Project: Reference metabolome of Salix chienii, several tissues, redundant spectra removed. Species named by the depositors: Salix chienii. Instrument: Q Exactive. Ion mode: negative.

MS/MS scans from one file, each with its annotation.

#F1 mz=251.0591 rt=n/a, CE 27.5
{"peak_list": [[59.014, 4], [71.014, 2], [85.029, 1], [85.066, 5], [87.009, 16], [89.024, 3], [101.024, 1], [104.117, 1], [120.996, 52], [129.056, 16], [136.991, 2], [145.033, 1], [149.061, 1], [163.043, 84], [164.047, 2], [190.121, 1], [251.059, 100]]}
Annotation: The ion is C9H15O6S-. Estimated probability 1.00.
Peaks:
  m/z 251.059 precursor
  m/z 163.043 C6H11O3S- (C3H4O3 lost)
  m/z 129.056 C6H9O3-
  m/z 120.996 C3H5O3S-
  m/z 87.009 C3H3O3-
  m/z 85.066 C5H9O-
  m/z 59.014 C2H3O2-

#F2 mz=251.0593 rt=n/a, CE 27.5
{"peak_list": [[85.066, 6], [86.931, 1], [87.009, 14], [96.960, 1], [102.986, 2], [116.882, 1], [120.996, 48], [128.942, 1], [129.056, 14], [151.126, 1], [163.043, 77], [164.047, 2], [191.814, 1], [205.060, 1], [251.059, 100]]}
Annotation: The ion is C9H15O6S-. Estimated probability 1.00.
Peaks:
  m/z 251.059 precursor
  m/z 163.043 C6H11O3S- (C3H4O3 lost)
  m/z 129.056 C6H9O3-
  m/z 120.996 C3H5O3S-
  m/z 87.009 C3H3O3-
  m/z 85.066 C5H9O-

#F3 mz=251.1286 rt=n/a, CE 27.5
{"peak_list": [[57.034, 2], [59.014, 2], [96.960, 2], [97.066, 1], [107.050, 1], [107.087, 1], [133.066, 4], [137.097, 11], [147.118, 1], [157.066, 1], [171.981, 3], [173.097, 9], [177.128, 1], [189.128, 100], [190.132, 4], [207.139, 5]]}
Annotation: The ion is C14H19O4-. Estimated probability 1.00.
Peaks:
  m/z 207.139 C13H19O2- (CO2 lost)
  m/z 189.128 C13H17O- (CH2O3 lost)
  m/z 173.097 C12H13O- (C2H6O3 lost)
  m/z 137.097 C9H13O-

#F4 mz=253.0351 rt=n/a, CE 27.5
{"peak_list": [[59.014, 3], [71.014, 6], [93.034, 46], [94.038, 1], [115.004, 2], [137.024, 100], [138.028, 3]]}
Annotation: Likely formula C11H10O7 ([M-H]-, ion C11H9O7-). Class: Benzene and substituted derivatives. Estimated probability 1.00.
Ranked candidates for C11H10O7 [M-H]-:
  2-(4-hydroxybenzoyl)oxybutanedioic acid, O=C(O)CC(OC(=O)c1ccc(O)cc1)C(=O)O, p=0.10
  2-(2-hydroxybenzoyl)oxybutanedioic acid, O=C(O)CC(OC(=O)c1ccccc1O)C(=O)O (in silico), p=0.05
  not listed, p=0.85
Peaks:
  m/z 137.024 C7H5O3-
  m/z 93.034 C6H5O-
  m/z 71.014 C3H3O2-

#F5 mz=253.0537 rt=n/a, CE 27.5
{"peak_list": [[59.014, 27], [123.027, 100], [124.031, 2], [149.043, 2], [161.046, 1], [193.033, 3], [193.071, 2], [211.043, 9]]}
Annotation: Likely formula C12H14O4S ([M-H]-, ion C12H13O4S-). Estimated probability 0.86.
Ranked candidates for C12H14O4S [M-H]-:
  2-acetyloxy-3-benzylsulfanylpropanoic acid, CC(=O)OC(CSCc1ccccc1)C(=O)O, p=0.42
  not listed, p=0.58
Peaks:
  m/z 211.043 C10H11O3S- (C2H2O lost)
  m/z 123.027 C7H7S-
  m/z 59.014 C2H3O2-

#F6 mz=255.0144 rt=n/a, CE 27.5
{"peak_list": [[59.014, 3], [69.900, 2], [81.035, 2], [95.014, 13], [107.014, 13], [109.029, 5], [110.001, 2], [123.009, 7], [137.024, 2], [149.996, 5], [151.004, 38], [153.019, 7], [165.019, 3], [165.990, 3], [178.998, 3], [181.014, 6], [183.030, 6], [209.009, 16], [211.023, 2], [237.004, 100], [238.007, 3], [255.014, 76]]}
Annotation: The ion is C10H7O8-. Estimated probability 1.00.
Peaks:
  m/z 255.014 precursor
  m/z 209.009 C9H5O6- (CH2O2 lost)
  m/z 183.030 C8H7O5- (C2O3 lost)
  m/z 181.014 C8H5O5- (C2H2O3 lost)
  m/z 153.019 C7H5O4-
  m/z 109.029 C6H5O2-
  m/z 95.014 C5H3O2-

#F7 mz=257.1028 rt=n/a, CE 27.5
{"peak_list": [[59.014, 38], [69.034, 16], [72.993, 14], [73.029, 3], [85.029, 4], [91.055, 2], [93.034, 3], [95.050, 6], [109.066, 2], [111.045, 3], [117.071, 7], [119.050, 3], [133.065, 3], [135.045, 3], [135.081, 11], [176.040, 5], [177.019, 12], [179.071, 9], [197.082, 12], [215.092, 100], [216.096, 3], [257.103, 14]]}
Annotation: The ion is C12H17O6-. Estimated probability 1.00.
Peaks:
  m/z 257.103 precursor
  m/z 215.092 C10H15O5- (C2H2O lost)
  m/z 197.082 C10H13O4- (C2H4O2 lost)
  m/z 179.071 C10H11O3- (C2H6O3 lost)
  m/z 177.019 C9H5O4- (C3H12O2 lost)
  m/z 135.081 C9H11O-
  m/z 117.071 C9H9-
  m/z 95.050 C6H7O-
  m/z 85.029 C4H5O2-
  m/z 72.993 C2HO3-
  m/z 69.034 C4H5O-
  m/z 59.014 C2H3O2-

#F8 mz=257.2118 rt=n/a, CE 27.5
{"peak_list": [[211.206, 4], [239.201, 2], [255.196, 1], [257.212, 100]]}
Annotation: The ion is C15H29O3-. Class: Fatty Acyls. Estimated probability 1.00.
Peaks:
  m/z 257.212 precursor
  m/z 239.201 C15H27O2- (H2O lost)
  m/z 211.206 C14H27O- (CH2O2 lost)

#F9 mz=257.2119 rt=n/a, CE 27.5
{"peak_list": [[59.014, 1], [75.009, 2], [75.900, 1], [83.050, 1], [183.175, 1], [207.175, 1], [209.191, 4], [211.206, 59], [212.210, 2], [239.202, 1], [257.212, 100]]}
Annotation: The ion is C15H29O3-. Class: Fatty Acyls. Estimated probability 1.00.
Peaks:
  m/z 257.212 precursor
  m/z 211.206 C14H27O- (CH2O2 lost)
  m/z 209.191 C14H25O- (CH4O2 lost)
  m/z 75.009 C2H3O3-

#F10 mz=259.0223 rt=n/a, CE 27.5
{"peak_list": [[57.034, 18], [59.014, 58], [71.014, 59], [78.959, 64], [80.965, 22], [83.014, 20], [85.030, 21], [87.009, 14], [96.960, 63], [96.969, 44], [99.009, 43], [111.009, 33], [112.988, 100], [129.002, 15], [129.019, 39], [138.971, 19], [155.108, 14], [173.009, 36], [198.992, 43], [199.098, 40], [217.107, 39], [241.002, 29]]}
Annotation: Likely formula C6H13O9P ([M-H]-, ion C6H12O9P-). Estimated probability 0.94.
Peaks:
  m/z 173.009 C6H5O6- (H7O3P lost)
  m/z 129.019 C5H5O4-
  m/z 112.988 C4HO4-
  m/z 111.009 C5H3O3-
  m/z 99.009 C4H3O3-
  m/z 96.969 H2O4P-
  m/z 87.009 C3H3O3-
  m/z 85.030 C4H5O2-
  m/z 83.014 C4H3O2-
  m/z 78.959 O3P-
  m/z 71.014 C3H3O2-
  m/z 59.014 C2H3O2-
  m/z 57.034 C3H5O-

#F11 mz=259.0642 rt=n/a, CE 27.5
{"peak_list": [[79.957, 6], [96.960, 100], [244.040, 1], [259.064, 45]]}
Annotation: Likely formula C11H16O5S ([M-H]-, ion C11H15O5S-). Estimated probability 0.94.
Ranked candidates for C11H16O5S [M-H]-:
  COC1C=CC(OC(=O)S)CC2OCOC2C1, p=0.07
  C=CC(CC#CC(O)C=CCC)OS(=O)(=O)O (in silico), p=0.03
  not listed, p=0.90
Peaks:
  m/z 259.064 precursor
  m/z 96.960 HO4S-

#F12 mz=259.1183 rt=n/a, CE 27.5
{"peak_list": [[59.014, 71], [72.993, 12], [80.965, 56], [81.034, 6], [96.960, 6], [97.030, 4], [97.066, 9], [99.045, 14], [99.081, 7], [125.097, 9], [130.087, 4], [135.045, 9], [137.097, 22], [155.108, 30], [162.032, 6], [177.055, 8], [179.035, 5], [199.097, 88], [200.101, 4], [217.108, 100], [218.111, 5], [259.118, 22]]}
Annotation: The ion is C12H19O6-. Estimated probability 1.00.
Peaks:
  m/z 259.118 precursor
  m/z 217.108 C10H17O5- (C2H2O lost)
  m/z 199.097 C10H15O4- (C2H4O2 lost)
  m/z 179.035 C9H7O4- (C3H12O2 lost)
  m/z 177.055 C10H9O3- (C2H10O3 lost)
  m/z 155.108 C9H15O2-
  m/z 137.097 C9H13O-
  m/z 135.045 C8H7O2-
  m/z 125.097 C8H13O-
  m/z 99.081 C6H11O-
  m/z 99.045 C5H7O2-
  m/z 97.066 C6H9O-
  m/z 97.030 C5H5O2-
  m/z 81.034 C5H5O-
  m/z 72.993 C2HO3-
  m/z 59.014 C2H3O2-

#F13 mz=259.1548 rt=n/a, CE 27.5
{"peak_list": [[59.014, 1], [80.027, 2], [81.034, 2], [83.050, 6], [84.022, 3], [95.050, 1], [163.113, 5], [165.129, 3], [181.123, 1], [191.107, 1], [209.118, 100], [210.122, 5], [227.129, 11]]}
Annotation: Likely formula C13H24O5 ([M-H]-, ion C13H23O5-). Estimated probability 0.99.
Peaks:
  m/z 227.129 C12H19O4- (CH4O lost)
  m/z 209.118 C12H17O3- (CH6O2 lost)
  m/z 163.113 C11H15O- (C2H8O4 lost)
  m/z 83.050 C5H7O-

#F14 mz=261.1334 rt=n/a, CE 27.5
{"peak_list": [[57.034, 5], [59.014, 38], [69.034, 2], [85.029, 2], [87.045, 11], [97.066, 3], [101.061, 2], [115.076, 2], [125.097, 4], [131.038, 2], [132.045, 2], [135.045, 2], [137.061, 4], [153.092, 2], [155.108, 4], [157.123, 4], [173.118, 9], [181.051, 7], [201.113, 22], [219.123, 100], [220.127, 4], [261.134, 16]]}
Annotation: The ion is C12H21O6-. Estimated probability 1.00.
Peaks:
  m/z 261.134 precursor
  m/z 219.123 C10H19O5- (C2H2O lost)
  m/z 201.113 C10H17O4- (C2H4O2 lost)
  m/z 181.051 C9H9O4- (C3H12O2 lost)
  m/z 173.118 C9H17O3- (C3H4O3 lost)
  m/z 157.123 C9H17O2-
  m/z 137.061 C8H9O2-
  m/z 87.045 C4H7O2-
  m/z 59.014 C2H3O2-
  m/z 57.034 C3H5O-

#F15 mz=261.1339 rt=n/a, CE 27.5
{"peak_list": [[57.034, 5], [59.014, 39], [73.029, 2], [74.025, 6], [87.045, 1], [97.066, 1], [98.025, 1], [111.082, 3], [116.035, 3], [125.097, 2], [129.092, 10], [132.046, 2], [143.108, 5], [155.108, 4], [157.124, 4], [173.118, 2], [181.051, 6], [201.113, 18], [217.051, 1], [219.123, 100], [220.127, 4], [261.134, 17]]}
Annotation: The ion is C12H21O6-. Estimated probability 1.00.
Peaks:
  m/z 261.134 precursor
  m/z 219.123 C10H19O5- (C2H2O lost)
  m/z 201.113 C10H17O4- (C2H4O2 lost)
  m/z 181.051 C9H9O4- (C3H12O2 lost)
  m/z 143.108 C8H15O2-
  m/z 129.092 C7H13O2-
  m/z 59.014 C2H3O2-
  m/z 57.034 C3H5O-

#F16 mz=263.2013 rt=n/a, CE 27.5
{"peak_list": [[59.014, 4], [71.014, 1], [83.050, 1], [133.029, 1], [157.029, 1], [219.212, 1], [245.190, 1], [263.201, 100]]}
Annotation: Likely formula C17H28O2 ([M-H]-, ion C17H27O2-). Estimated probability 0.96.
Peaks:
  m/z 263.201 precursor
  m/z 219.212 C16H27- (CO2 lost)
  m/z 83.050 C5H7O-
  m/z 71.014 C3H3O2-
  m/z 59.014 C2H3O2-

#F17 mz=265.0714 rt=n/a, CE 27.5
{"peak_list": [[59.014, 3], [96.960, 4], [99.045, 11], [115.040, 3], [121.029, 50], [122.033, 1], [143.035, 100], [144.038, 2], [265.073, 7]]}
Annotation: The ion is C13H13O6-. Estimated probability 1.00.
Peaks:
  m/z 265.073 precursor
  m/z 143.035 C6H7O4-
  m/z 121.029 C7H5O2-
  m/z 99.045 C5H7O2-

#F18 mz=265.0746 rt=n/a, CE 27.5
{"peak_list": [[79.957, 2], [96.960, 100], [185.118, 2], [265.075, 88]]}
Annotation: Likely formula C10H18O6S ([M-H]-, ion C10H17O6S-). Estimated probability 0.99.
Peaks:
  m/z 265.075 precursor
  m/z 96.960 HO4S-

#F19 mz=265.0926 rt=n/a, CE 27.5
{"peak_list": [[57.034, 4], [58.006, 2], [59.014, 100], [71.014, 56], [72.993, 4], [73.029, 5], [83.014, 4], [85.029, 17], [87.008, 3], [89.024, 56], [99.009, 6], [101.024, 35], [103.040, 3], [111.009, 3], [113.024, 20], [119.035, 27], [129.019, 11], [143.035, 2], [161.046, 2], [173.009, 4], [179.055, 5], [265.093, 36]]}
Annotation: Level 3: related to the [M-H]- ion of 2-methylidene-4-[(2R,3R,4S,5S,6R)-3,4,5-trihydroxy-6-(hydroxymethyl)oxan-2-yl]oxybutanoic acid, C=C(CCOC1OC(CO)C(O)C(O)C1O)C(=O)O, with -C (-12.0000 Da). 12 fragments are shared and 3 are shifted. So [M-H]- of C10H18O8.
Peaks:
  m/z 265.093 precursor
  m/z 143.035 C6H7O4-
  m/z 119.035 C4H7O4-
  m/z 113.024 C5H5O3-
  m/z 103.040 C4H7O3-
  m/z 101.024 C4H5O3-
  m/z 99.009 C4H3O3-
  m/z 89.024 C3H5O3-
  m/z 87.008 C3H3O3-
  m/z 85.029 C4H5O2-
  m/z 83.014 C4H3O2-
  m/z 73.029 C3H5O2-
  m/z 72.993 C2HO3-
  m/z 71.014 C3H3O2-
  m/z 59.014 C2H3O2-
  m/z 57.034 C3H5O-

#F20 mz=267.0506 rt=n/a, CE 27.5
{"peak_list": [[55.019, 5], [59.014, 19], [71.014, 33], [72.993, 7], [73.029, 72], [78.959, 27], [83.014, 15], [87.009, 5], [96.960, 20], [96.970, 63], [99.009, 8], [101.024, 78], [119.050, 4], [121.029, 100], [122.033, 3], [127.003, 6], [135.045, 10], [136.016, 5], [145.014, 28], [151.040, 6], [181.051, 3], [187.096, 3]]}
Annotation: The ion is C12H11O7-. Estimated probability 1.00.
Peaks:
  m/z 151.040 C8H7O3-
  m/z 145.014 C5H5O5-
  m/z 135.045 C8H7O2-
  m/z 127.003 C5H3O4-
  m/z 121.029 C7H5O2-
  m/z 101.024 C4H5O3-
  m/z 99.009 C4H3O3-
  m/z 87.009 C3H3O3-
  m/z 83.014 C4H3O2-
  m/z 73.029 C3H5O2-
  m/z 72.993 C2HO3-
  m/z 71.014 C3H3O2-
  m/z 59.014 C2H3O2-
  m/z 55.019 C3H3O-

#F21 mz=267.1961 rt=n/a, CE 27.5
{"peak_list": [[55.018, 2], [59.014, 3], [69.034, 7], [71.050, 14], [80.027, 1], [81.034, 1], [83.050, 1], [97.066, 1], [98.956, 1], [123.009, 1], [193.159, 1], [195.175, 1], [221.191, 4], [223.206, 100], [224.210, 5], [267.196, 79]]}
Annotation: Likely formula C16H28O3 ([M-H]-, ion C16H27O3-). Estimated probability 0.98.
Peaks:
  m/z 267.196 precursor
  m/z 223.206 C15H27O- (CO2 lost)
  m/z 71.050 C4H7O-
  m/z 69.034 C4H5O-

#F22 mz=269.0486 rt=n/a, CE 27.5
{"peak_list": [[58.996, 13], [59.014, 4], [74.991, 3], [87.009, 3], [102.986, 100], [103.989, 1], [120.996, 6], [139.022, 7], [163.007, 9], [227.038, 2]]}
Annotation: Best ion formula, uncertain: C12H13O5S-. Estimated probability 0.74.
Ranked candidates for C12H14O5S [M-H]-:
  2-[2-oxo-2-(2-phenylethoxy)ethyl]sulfinylacetic acid, O=C(O)CS(=O)CC(=O)OCCc1ccccc1, p=0.29
  2-[(4-methoxyphenyl)methylsulfanyl]butanedioic acid, COc1ccc(CSC(CC(=O)O)C(=O)O)cc1, p=0.03
  not listed, p=0.68
Peaks:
  m/z 163.007 C5H7O4S-
  m/z 139.022 C7H7OS-
  m/z 120.996 C3H5O3S-
  m/z 102.986 C3H3O2S-
  m/z 58.996 C2H3S-

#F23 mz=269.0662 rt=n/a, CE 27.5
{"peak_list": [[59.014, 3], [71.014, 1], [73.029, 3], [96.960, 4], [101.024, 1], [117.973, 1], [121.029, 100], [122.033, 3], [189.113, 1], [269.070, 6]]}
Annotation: Likely formula C12H14O7 ([M-H]-, ion C12H13O7-). Estimated probability 0.96.
Peaks:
  m/z 269.070 precursor
  m/z 121.029 C7H5O2-

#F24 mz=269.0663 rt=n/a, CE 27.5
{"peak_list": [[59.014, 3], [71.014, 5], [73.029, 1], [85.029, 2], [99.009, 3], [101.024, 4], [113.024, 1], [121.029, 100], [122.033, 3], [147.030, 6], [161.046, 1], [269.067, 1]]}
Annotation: Likely formula C12H14O7 ([M-H]-, ion C12H13O7-). Estimated probability 0.96.
Peaks:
  m/z 269.067 precursor
  m/z 147.030 C5H7O5-
  m/z 121.029 C7H5O2-
  m/z 101.024 C4H5O3-
  m/z 71.014 C3H3O2-

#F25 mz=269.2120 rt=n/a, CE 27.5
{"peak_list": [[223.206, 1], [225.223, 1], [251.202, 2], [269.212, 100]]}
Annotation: The ion is C16H29O3-. Estimated probability 0.99.
Peaks:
  m/z 269.212 precursor
  m/z 251.202 C16H27O2- (H2O lost)
  m/z 225.223 C15H29O- (CO2 lost)
